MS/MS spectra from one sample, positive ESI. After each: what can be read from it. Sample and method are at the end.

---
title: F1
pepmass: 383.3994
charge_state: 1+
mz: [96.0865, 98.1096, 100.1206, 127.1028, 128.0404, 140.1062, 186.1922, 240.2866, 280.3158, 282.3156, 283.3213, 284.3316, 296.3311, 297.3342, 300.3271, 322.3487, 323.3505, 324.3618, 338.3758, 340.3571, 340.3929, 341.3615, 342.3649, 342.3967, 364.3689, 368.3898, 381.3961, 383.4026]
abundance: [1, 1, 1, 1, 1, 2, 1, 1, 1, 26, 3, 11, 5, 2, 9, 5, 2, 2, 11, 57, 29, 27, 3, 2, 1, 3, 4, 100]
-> The ion is C24H51N2O+. Confidence 0.94. Eluted at 9.5 min.
Possible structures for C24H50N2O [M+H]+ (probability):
  0.14 CCCCCCCCCCCCCCCCCCNCCCCNC(C)=O
  0.86 something else
Assigned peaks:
  282.3156: C19H40N+
  284.3316: C19H42N+ (loss of C5H9NO)
  296.3311: C20H42N+ (loss of C4H9NO)
  300.3271: C19H42NO+ (loss of C5H9N)
  322.3487: C22H44N+ (loss of C2H7NO)
  340.3571: C22H46NO+ (loss of C2H5N)
  383.4026: precursor

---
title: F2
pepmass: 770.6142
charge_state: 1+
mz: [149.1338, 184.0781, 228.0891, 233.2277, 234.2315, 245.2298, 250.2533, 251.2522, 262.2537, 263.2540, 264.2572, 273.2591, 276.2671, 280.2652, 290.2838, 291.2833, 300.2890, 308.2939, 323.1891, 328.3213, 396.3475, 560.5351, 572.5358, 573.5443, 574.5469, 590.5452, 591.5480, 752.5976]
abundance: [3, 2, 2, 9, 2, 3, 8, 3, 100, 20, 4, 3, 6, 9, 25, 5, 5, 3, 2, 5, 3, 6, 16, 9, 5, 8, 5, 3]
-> Lipid HexCer 38:2;O3 (C44H83NO9, [M+H]+); chains and positions are not fixed. Confidence 0.92. Eluted at 9.5 min.
Assigned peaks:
  233.2277: C17H29+
  250.2533: C17H32N+
  262.2537: C18H32N+
  280.2652: C18H34NO+
  290.2838: C20H36N+
  300.2890: C18H38NO2+
  328.3213: C20H42NO2+
  572.5358: C42H68+•
  574.5469: C34H72NO5+

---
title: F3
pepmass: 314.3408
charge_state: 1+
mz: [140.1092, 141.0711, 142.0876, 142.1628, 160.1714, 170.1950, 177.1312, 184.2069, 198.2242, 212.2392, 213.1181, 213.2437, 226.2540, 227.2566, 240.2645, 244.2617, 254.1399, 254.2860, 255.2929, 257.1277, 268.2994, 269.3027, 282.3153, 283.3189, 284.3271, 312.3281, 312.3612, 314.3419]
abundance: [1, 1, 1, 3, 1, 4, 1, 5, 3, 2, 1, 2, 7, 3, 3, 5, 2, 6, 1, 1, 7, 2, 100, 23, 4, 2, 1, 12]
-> Likely formula C20H43NO ([M+H]+, ion C20H44NO+). Confidence 0.91. Eluted at 9.8 min.
Assigned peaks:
  184.2069: C12H26N+
  226.2540: C15H32N+ (loss of C5H12O)
  254.2860: C17H36N+ (loss of C3H8O)
  268.2994: C18H38N+ (loss of C2H6O)
  282.3153: C19H40N+ (loss of CH4O)
  314.3419: precursor

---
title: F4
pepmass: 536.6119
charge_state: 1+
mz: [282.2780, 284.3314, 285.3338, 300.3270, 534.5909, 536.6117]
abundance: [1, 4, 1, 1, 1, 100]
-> The ion is C37H78N+. Class: Organonitrogen compounds. Confidence 0.98. Eluted at 10.8 min.
Possible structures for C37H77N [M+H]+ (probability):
  0.43 N-methyl-N-octadecyloctadecan-1-amine, CCCCCCCCCCCCCCCCCCN(C)CCCCCCCCCCCCCCCCCC
  0.57 something else
Assigned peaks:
  284.3314: C19H42N+
  536.6117: precursor

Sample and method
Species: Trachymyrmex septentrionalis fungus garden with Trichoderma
MS platform: impact
Material: fungus garden
Treatment: Trichoderma sp. JKS1884
Extract: dichloromethane-methanol 2:1
Project: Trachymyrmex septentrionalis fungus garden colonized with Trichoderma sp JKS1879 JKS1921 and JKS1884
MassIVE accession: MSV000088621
